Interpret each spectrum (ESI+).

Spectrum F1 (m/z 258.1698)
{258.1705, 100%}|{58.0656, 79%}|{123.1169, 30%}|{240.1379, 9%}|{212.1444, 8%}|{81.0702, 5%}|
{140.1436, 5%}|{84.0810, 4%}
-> Peaks explained: 123.1169 C9H15+, 58.0656 C3H8N+. Ion C13H24NO4+, likely [M+H]+ of C13H23NO4; structure open. Eluted at 44 s.
Chance of each structure for C13H23NO4 [M+H]+: 4-oxo-4-(2,2,6,6-tetramethylpiperidin-4-yl)oxybutanoic acid, CC1(C)CC(OC(=O)CCC(=O)O)CC(C)(C)N1: 0.35; COC(=O)CC(=O)OC1CC(C)(C)NC(C)(C)C1: 0.03; something else: 0.62

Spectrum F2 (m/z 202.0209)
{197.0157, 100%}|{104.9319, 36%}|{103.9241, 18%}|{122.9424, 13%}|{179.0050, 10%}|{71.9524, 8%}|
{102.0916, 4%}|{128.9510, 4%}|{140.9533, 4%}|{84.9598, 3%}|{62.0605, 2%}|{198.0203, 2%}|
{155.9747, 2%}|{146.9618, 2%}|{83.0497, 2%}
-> Unknown. Eluted at 53 s.

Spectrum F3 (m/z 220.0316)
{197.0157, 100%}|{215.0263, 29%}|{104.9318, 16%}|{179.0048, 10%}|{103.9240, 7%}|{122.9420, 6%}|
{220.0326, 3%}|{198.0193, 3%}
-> Unassigned. Eluted at 54 s.

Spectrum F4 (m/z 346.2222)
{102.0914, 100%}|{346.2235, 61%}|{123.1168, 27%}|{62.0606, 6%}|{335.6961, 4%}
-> Ion C17H32NO6+, likely [M+H]+ of C17H31NO6; structure open. Eluted at 57 s.
Chance of each structure for C17H31NO6 [M+H]+: CC1(C)CC(OC(=O)CCC(=O)OCCO)CC(C)(C)N1CCO (in silico): 0.16; CC1(C)CC(OCCOC(=O)CCC(=O)O)CC(C)(C)N1CCO (in silico): 0.05; something else: 0.79

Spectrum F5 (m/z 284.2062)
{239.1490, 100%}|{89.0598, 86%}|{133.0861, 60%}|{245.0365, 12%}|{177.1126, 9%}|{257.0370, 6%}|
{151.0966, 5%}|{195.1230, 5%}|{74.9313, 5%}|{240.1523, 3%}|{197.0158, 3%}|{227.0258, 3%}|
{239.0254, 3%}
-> Ion C12H30NO6+, likely [M+NH4]+ of C12H26O6; structure open. Eluted at 58 s.
Chance of each structure for C12H26O6 [M+NH4]+: 3,6,9,12,15-Pentaoxaheptadecan-1-ol, CCOCCOCCOCCOCCOCCO: 0.54; something else: 0.46

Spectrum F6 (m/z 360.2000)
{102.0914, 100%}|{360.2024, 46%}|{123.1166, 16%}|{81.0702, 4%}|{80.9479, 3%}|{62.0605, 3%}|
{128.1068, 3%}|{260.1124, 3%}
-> Ion C17H30NO7+, likely [M+H]+ of C17H29NO7; structure open. Eluted at 64 s.
Chance of each structure for C17H29NO7 [M+H]+: CC1(C)CC(OC(=O)CC(CC(=O)O)C(=O)O)CC(C)(C)N1CCO (in silico): 0.13; something else: 0.87

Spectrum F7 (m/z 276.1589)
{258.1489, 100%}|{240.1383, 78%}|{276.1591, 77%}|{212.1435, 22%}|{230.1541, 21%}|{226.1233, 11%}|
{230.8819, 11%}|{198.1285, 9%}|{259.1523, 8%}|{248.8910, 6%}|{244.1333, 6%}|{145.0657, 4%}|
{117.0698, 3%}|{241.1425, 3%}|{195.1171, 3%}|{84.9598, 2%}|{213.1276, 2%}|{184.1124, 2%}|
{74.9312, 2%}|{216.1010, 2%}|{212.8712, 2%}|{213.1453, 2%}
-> Ion C16H22NO3+, likely [M+H]+ of C16H21NO3; structure open. Eluted at 65 s.

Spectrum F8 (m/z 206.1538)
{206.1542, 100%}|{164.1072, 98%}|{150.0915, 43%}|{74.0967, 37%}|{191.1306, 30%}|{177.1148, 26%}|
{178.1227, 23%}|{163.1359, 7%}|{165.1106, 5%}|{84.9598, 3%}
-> Ion C13H20NO+, likely [M+H]+ of C13H19NO; structure open. Eluted at 72 s.

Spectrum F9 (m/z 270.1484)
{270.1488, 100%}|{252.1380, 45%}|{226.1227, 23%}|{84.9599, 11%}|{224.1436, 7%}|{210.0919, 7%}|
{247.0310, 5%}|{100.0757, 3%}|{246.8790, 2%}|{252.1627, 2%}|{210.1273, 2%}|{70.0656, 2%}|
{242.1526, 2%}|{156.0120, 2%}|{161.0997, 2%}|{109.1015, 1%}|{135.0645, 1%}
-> Composition C17H20NO2+; not identified further. Eluted at 73 s.

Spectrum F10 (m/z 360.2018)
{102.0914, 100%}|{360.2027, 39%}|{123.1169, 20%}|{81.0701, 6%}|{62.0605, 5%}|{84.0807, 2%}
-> Main product ions: 123.1169 C9H15+, 102.0914 C5H12NO+, 81.0701 C6H9+, 62.0605 C2H8NO+. Ion C17H30NO7+, likely [M+H]+ of C17H29NO7; structure open. Eluted at 74 s.
Chance of each structure for C17H29NO7 [M+H]+: CC1(C)CC(OC(=O)CC(CC(=O)O)C(=O)O)CC(C)(C)N1CCO (in silico): 0.13; something else: 0.87

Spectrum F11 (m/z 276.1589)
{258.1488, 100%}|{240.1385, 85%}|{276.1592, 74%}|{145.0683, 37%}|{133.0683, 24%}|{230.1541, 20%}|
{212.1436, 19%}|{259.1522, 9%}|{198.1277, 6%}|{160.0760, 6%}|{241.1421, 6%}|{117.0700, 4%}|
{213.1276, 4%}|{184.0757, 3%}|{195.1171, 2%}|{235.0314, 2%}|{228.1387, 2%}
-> Ion C16H22NO3+, likely [M+H]+ of C16H21NO3; structure open. Eluted at 75 s.

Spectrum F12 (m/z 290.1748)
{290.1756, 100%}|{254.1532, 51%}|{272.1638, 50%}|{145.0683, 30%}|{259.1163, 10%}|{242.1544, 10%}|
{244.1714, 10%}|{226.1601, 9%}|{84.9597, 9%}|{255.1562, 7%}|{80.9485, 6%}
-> Composition C17H24NO3+; not identified further. Eluted at 79 s.

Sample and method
Source given for the study: environmental samples
Acquired on: Q Exactive
Preparation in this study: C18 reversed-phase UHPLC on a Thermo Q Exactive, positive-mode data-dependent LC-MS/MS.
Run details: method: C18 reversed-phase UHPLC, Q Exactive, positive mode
Dataset: EMP 500 Metabolomics
Tags: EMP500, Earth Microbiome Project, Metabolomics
